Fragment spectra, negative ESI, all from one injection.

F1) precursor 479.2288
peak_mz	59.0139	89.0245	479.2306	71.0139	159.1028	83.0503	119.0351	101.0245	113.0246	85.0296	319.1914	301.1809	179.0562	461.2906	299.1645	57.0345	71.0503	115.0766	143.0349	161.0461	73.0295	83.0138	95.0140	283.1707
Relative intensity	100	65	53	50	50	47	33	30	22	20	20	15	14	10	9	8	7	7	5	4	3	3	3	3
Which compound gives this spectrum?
Ion formula probably C25H35O9-. Energy setting: 27.5.
Peak formulas, by exact mass: 57.0345 C3H5O-; 59.0139 C2H3O2-; 71.0139 C3H3O2-; 71.0503 C4H7O-; 83.0503 C5H7O-; 85.0296 C4H5O2-; 89.0245 C3H5O3-; 101.0245 C4H5O3-; 113.0246 C5H5O3-; 115.0766 C6H11O2-; 119.0351 C4H7O4-; 143.0349 C6H7O4-; 159.1028 C8H15O3-; 161.0461 C6H9O5-; 179.0562 C6H11O6-; 299.1645 C19H23O3- loss of C6H12O6; 301.1809 C19H25O3- loss of C6H10O6; 319.1914 C19H27O4- loss of C6H8O5; 479.2306 C25H35O9- (precursor)

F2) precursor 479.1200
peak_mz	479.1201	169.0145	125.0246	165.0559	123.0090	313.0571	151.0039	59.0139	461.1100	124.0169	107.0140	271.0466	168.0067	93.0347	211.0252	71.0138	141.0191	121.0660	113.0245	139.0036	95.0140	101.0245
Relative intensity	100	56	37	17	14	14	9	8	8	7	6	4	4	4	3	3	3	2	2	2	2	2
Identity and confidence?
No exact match. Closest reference: [(2S,3R,4S,5S,6R)-3,4,5-trihydroxy-6-[[(E)-3-phenylprop-2-enoyl]oxymethyl]oxan-2-yl] 3,4,5-trihydroxybenzoate, O=C(C=Cc1ccccc1)OCC1OC(OC(=O)c2cc(O)c(O)c(O)c2)C(O)C(O)C1O ([M-H]- 461.1089), shifted by +18.0106 (+H2O). Ion formula C22H23O12-. Most simply water added: a hydrated form, or a less dehydrated ion of the same compound, position undetermined. The formula is firmer than the structure. Energy setting: 27.5.
Peak formulas, by exact mass: 59.0139 C2H3O2-; 71.0138 C3H3O2-; 95.0140 C5H3O2-; 101.0245 C4H5O3-; 113.0245 C5H5O3-; 121.0660 C8H9O-; 124.0169 C6H4O3-•; 125.0246 C6H5O3-; 141.0191 C6H5O4-; 165.0559 C9H9O3-; 169.0145 C7H5O5-; 211.0252 C9H7O6-; 271.0466 C11H11O8-; 313.0571 C13H13O9- loss of C9H10O3; 461.1100 C22H21O11- loss of H2O; 479.1201 C22H23O12- (precursor)

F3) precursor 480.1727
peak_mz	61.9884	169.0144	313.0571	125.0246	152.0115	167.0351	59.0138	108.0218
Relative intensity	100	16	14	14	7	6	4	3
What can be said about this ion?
Not annotated. Energy setting: 27.5.

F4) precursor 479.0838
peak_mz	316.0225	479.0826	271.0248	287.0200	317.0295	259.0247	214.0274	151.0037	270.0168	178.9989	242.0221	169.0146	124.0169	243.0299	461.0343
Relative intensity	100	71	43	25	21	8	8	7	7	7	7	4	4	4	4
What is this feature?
C21H20O13, seen as [M-H]-. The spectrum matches Myricetin-3-O-galactoside, O=c1c(OC2OC(CO)C(O)C(O)C2O)c(-c2cc(O)c(O)c(O)c2)oc2cc(O)cc(O)c12 (MSI level 2). Stereochemistry is not determined. Belongs to Flavonoids. Energy setting: 27.5.
Peak formulas, by exact mass: 169.0146 C7H5O5-; 243.0299 C13H7O5-; 259.0247 C13H7O6-; 316.0225 C15H8O8-•; 317.0295 C15H9O8- loss of C6H10O5; 479.0826 C21H19O13- (precursor)

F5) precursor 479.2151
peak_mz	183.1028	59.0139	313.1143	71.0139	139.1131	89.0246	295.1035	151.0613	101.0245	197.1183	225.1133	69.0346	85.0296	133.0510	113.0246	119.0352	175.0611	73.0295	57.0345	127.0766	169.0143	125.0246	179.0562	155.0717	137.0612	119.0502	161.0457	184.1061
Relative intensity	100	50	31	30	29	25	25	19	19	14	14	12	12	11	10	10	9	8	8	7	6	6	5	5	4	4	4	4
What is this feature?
Composition C21H35O12-; not identified further. Energy setting: 27.5.
Peak formulas, by exact mass: 57.0345 C3H5O-; 59.0139 C2H3O2-; 69.0346 C4H5O-; 71.0139 C3H3O2-; 73.0295 C3H5O2-; 85.0296 C4H5O2-; 89.0246 C3H5O3-; 101.0245 C4H5O3-; 113.0246 C5H5O3-; 119.0352 C4H7O4-; 119.0502 C8H7O-; 125.0246 C6H5O3-; 127.0766 C7H11O2-; 133.0510 C5H9O4-; 137.0612 C8H9O2-; 139.1131 C9H15O-; 151.0613 C5H11O5-; 155.0717 C8H11O3-; 169.0143 C7H5O5-; 175.0611 C7H11O5-; 179.0562 C6H11O6-; 183.1028 C10H15O3-; 197.1183 C11H17O3-; 225.1133 C12H17O4-; 295.1035 C11H19O9- loss of C10H16O3; 313.1143 C11H21O10- loss of C10H14O2

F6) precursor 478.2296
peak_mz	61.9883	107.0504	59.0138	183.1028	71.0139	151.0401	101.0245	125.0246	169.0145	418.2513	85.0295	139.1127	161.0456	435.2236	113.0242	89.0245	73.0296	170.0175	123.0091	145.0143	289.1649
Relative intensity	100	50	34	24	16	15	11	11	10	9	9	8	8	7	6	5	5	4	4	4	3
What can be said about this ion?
Formula only (level 4): ion C21H36NO11-; adduct uncertain. Energy setting: 27.5.
Peak formulas, by exact mass: 59.0138 C2H3O2-; 71.0139 C3H3O2-; 73.0296 C3H5O2-; 85.0295 C4H5O2-; 89.0245 C3H5O3-; 101.0245 C4H5O3-; 107.0504 C7H7O-; 113.0242 C5H5O3-; 125.0246 C6H5O3-; 139.1127 C9H15O-; 151.0401 C8H7O3-; 161.0456 C6H9O5-; 169.0145 C7H5O5-; 183.1028 C10H15O3-; 435.2236 C20H35O10- loss of HNCO

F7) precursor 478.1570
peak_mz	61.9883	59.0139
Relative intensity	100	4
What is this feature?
No confident match or formula. Energy setting: 27.5.

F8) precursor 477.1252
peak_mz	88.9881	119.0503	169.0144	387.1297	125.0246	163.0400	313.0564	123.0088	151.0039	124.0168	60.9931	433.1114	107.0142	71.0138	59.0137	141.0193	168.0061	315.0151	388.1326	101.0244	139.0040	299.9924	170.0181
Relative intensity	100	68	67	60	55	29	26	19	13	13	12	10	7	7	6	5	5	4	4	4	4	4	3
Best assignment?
Ion formula probably C19H25O14-. Energy setting: 27.5.
Peak formulas, by exact mass: 59.0137 C2H3O2-; 60.9931 CHO3-; 71.0138 C3H3O2-; 88.9881 C2HO4-; 101.0244 C4H5O3-; 119.0503 C8H7O-; 124.0168 C6H4O3-•; 125.0246 C6H5O3-; 141.0193 C6H5O4-; 163.0400 C9H7O3-; 169.0144 C7H5O5-; 313.0564 C13H13O9- loss of C6H12O5; 387.1297 C17H23O10- loss of C2H2O4

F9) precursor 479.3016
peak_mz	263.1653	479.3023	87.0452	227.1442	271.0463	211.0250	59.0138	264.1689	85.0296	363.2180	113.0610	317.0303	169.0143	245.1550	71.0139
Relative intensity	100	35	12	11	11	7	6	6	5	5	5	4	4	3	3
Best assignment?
[M-H]- of C27H44O7: Ecdysterone, CC(C)(O)CCC(O)C(C)(O)C1CCC2(O)C3=CC(=O)C4CC(O)C(O)CC4(C)C3CCC12C, or an isomer much like it. Energy setting: 27.5.
Chance of each structure for C27H44O7 [M-H]-: 0.44 Ecdysterone, CC(C)(O)CCC(O)C(C)(O)C1CCC2(O)C3=CC(=O)C4CC(O)C(O)CC4(C)C3CCC12C; 0.19 25S-Inokosterone, CC(CO)CCC(O)C(C)(O)C1CCC2(O)C3=CC(=O)C4CC(O)C(O)CC4(C)C3CCC12C; 0.06 Pterosterone, CC(C)C(O)CC(O)C(C)(O)C1CCC2(O)C3=CC(=O)C4CC(O)C(O)CC4(C)C3CCC12C; 0.03 CC(C)(O)CCC(O)C(C)(O)C1CC(O)C2(O)C3=CC(=O)C4CC(O)CCC4(C)C3CCC12C (in silico); 0.28 not listed
Peak formulas, by exact mass: 59.0138 C2H3O2-; 85.0296 C4H5O2-; 87.0452 C4H7O2-; 113.0610 C6H9O2-; 211.0250 C9H7O6-; 227.1442 C16H19O-; 263.1653 C16H23O3-; 363.2180 C21H31O5- loss of C6H12O2; 479.3023 C27H43O7- (precursor)

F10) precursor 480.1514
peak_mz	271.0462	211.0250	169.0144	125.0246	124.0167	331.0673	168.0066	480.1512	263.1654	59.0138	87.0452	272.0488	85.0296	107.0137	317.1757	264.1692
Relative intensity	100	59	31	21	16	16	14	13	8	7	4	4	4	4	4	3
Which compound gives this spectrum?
Level 4: C22H27NO11 | [M-H]-. Energy setting: 27.5.
Peak formulas, by exact mass: 59.0138 C2H3O2-; 87.0452 C4H7O2-; 124.0167 C6H4O3-•; 125.0246 C6H5O3-; 168.0066 C7H4O5-•; 169.0144 C7H5O5-; 211.0250 C9H7O6-; 263.1654 C16H23O3-; 271.0462 C11H11O8-; 331.0673 C13H15O10- loss of C9H11NO; 480.1512 C22H26NO11- (precursor)

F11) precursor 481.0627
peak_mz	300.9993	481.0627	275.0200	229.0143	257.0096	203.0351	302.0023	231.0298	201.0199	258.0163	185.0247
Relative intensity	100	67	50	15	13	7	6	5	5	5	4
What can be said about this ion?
Ion C20H17O14-, likely [M-H]- of C20H18O14; structure open. Likely class: Tannins. Energy setting: 27.5.
Peak formulas, by exact mass: 203.0351 C11H7O4-; 231.0298 C12H7O5-; 275.0200 C13H7O7-; 481.0627 C20H17O14- (precursor)

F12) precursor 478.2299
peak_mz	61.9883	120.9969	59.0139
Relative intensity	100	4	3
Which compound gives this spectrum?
Unassigned. Energy setting: 27.5.

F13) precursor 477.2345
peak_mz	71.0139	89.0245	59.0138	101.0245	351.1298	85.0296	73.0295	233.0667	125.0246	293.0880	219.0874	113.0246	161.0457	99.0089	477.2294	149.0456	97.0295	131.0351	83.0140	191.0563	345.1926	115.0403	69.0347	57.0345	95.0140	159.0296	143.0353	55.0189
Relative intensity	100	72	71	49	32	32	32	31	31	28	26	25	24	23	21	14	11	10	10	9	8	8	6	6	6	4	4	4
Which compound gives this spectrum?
Ion C22H37O11-, likely [M-H]- of C22H38O11; structure open. Likely class: Prenol lipids. Energy setting: 27.5.
Peak formulas, by exact mass: 57.0345 C3H5O-; 59.0138 C2H3O2-; 69.0347 C4H5O-; 71.0139 C3H3O2-; 73.0295 C3H5O2-; 83.0140 C4H3O2-; 85.0296 C4H5O2-; 89.0245 C3H5O3-; 95.0140 C5H3O2-; 97.0295 C5H5O2-; 99.0089 C4H3O3-; 101.0245 C4H5O3-; 113.0246 C5H5O3-; 115.0403 C5H7O3-; 125.0246 C6H5O3-; 131.0351 C5H7O4-; 143.0353 C6H7O4-; 149.0456 C5H9O5-; 159.0296 C6H7O5-; 161.0457 C6H9O5-; 191.0563 C7H11O6-; 219.0874 C9H15O6-; 233.0667 C9H13O7-; 293.0880 C11H17O9- loss of C11H20O2; 345.1926 C17H29O7- loss of C5H8O4; 351.1298 C14H23O10- loss of C8H14O; 477.2294 C22H37O11- (precursor)

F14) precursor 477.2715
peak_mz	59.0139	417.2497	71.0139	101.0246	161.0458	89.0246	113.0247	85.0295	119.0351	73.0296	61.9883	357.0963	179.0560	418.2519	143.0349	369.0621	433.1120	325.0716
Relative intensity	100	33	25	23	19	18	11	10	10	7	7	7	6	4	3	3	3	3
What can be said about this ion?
Composition C23H41O10-; not identified further. Likely class: Prenol lipids. Energy setting: 27.5.
Peak formulas, by exact mass: 59.0139 C2H3O2-; 71.0139 C3H3O2-; 73.0296 C3H5O2-; 85.0295 C4H5O2-; 89.0246 C3H5O3-; 101.0246 C4H5O3-; 113.0247 C5H5O3-; 119.0351 C4H7O4-; 161.0458 C6H9O5-; 179.0560 C6H11O6-; 417.2497 C21H37O8- loss of C2H4O2

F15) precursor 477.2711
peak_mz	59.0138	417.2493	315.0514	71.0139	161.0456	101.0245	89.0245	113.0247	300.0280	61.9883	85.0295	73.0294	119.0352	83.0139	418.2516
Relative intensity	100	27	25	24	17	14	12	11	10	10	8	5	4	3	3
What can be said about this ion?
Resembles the [M+CH3COO]- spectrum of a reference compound (CC(O)C=CC1C(C)C(OC2OC(CO)C(O)C(O)C2O)C(O)CC1(C)C, m/z 449.2392); the precursor differs by +C2H4. Formula C21H38O8, [M+CH3COO]-. Treat the relationship as a lead only. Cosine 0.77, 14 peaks. Energy setting: 27.5.
Peak formulas, by exact mass: 59.0138 C2H3O2-; 71.0139 C3H3O2-; 73.0294 C3H5O2-; 83.0139 C4H3O2-; 85.0295 C4H5O2-; 89.0245 C3H5O3-; 101.0245 C4H5O3-; 113.0247 C5H5O3-; 161.0456 C6H9O5-; 417.2493 C21H37O8- loss of C2H4O2

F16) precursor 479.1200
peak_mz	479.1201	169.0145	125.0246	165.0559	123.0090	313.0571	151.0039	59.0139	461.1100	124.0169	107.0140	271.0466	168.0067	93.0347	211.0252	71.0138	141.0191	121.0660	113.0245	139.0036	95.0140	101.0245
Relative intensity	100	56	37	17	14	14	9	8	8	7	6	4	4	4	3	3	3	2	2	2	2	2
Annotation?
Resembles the [M-H]- spectrum of [(2S,3R,4S,5S,6R)-3,4,5-trihydroxy-6-[[(E)-3-phenylprop-2-enoyl]oxymethyl]oxan-2-yl] 3,4,5-trihydroxybenzoate (O=C(C=Cc1ccccc1)OCC1OC(OC(=O)c2cc(O)c(O)c(O)c2)C(O)C(O)C1O, m/z 461.1089); the precursor differs by +H2O. That gives C22H23O12-. Likely change: water added: a hydrated form, or a less dehydrated ion of the same compound. Treat the relationship as a lead only. Energy setting: 27.5.
Peak formulas, by exact mass: 59.0139 C2H3O2-; 71.0138 C3H3O2-; 95.0140 C5H3O2-; 101.0245 C4H5O3-; 113.0245 C5H5O3-; 121.0660 C8H9O-; 124.0169 C6H4O3-•; 125.0246 C6H5O3-; 141.0191 C6H5O4-; 165.0559 C9H9O3-; 169.0145 C7H5O5-; 211.0252 C9H7O6-; 271.0466 C11H11O8-; 313.0571 C13H13O9- loss of C9H10O3; 461.1100 C22H21O11- loss of H2O; 479.1201 C22H23O12- (precursor)

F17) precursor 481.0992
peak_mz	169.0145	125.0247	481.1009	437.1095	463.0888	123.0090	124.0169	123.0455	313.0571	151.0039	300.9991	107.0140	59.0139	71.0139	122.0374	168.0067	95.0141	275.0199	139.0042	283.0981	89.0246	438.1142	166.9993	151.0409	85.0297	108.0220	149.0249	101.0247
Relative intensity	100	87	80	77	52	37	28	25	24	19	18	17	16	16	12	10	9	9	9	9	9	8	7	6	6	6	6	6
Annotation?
Ion C21H21O13-, likely [M-H]- of C21H22O13; structure open. Likely class: Organooxygen compounds. Energy setting: 27.5.
Peak formulas, by exact mass: 59.0139 C2H3O2-; 71.0139 C3H3O2-; 85.0297 C4H5O2-; 89.0246 C3H5O3-; 95.0141 C5H3O2-; 101.0247 C4H5O3-; 122.0374 C7H6O2-•; 123.0455 C7H7O2-; 124.0169 C6H4O3-•; 125.0247 C6H5O3-; 149.0249 C8H5O3-; 151.0409 C8H7O3-; 169.0145 C7H5O5-; 275.0199 C13H7O7-; 283.0981 C17H15O4- loss of C4H6O9; 313.0571 C13H13O9- loss of C8H8O4; 437.1095 C20H21O11- loss of CO2; 463.0888 C21H19O12- loss of H2O; 481.1009 C21H21O13- (precursor)

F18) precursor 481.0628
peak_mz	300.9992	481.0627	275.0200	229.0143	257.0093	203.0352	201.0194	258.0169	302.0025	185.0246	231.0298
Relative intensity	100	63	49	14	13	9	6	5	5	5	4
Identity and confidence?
Ion C20H17O14-, likely [M-H]- of C20H18O14; structure open. Likely class: Tannins. Energy setting: 27.5.
Peak formulas, by exact mass: 203.0352 C11H7O4-; 231.0298 C12H7O5-; 275.0200 C13H7O7-; 481.0627 C20H17O14- (precursor)

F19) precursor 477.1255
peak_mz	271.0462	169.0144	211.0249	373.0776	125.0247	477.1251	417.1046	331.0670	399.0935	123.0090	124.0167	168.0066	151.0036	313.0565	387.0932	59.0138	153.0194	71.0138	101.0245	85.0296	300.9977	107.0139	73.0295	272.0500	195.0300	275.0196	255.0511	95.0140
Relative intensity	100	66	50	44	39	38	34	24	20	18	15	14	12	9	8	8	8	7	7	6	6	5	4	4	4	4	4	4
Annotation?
Composition C19H25O14-; not identified further. Energy setting: 27.5.
Peak formulas, by exact mass: 59.0138 C2H3O2-; 71.0138 C3H3O2-; 73.0295 C3H5O2-; 85.0296 C4H5O2-; 101.0245 C4H5O3-; 124.0167 C6H4O3-•; 125.0247 C6H5O3-; 153.0194 C7H5O4-; 168.0066 C7H4O5-•; 169.0144 C7H5O5-; 195.0300 C9H7O5-; 211.0249 C9H7O6-; 271.0462 C11H11O8-; 313.0565 C13H13O9- loss of C6H12O5; 331.0670 C13H15O10- loss of C6H10O4; 373.0776 C15H17O11- loss of C4H8O3; 387.0932 C16H19O11- loss of C3H6O3; 399.0935 C17H19O11- loss of C2H6O3; 417.1046 C17H21O12- loss of C2H4O2; 477.1251 C19H25O14- (precursor)

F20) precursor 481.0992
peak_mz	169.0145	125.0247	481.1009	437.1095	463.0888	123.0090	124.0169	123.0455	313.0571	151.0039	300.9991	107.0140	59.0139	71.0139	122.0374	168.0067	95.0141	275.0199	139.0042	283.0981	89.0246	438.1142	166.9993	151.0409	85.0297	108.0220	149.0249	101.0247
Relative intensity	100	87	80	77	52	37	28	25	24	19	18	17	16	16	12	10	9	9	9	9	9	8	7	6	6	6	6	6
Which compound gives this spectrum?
Ion C21H21O13-, likely [M-H]- of C21H22O13; structure open. Likely class: Organooxygen compounds. Energy setting: 27.5.
Peak formulas, by exact mass: 59.0139 C2H3O2-; 71.0139 C3H3O2-; 85.0297 C4H5O2-; 89.0246 C3H5O3-; 95.0141 C5H3O2-; 101.0247 C4H5O3-; 122.0374 C7H6O2-•; 123.0455 C7H7O2-; 124.0169 C6H4O3-•; 125.0247 C6H5O3-; 149.0249 C8H5O3-; 151.0409 C8H7O3-; 169.0145 C7H5O5-; 275.0199 C13H7O7-; 283.0981 C17H15O4- loss of C4H6O9; 313.0571 C13H13O9- loss of C8H8O4; 437.1095 C20H21O11- loss of CO2; 463.0888 C21H19O12- loss of H2O; 481.1009 C21H21O13- (precursor)

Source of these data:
Species named by the depositors: Stachyurus yunnanensis
Mass spectrometer: Q Exactive
Title: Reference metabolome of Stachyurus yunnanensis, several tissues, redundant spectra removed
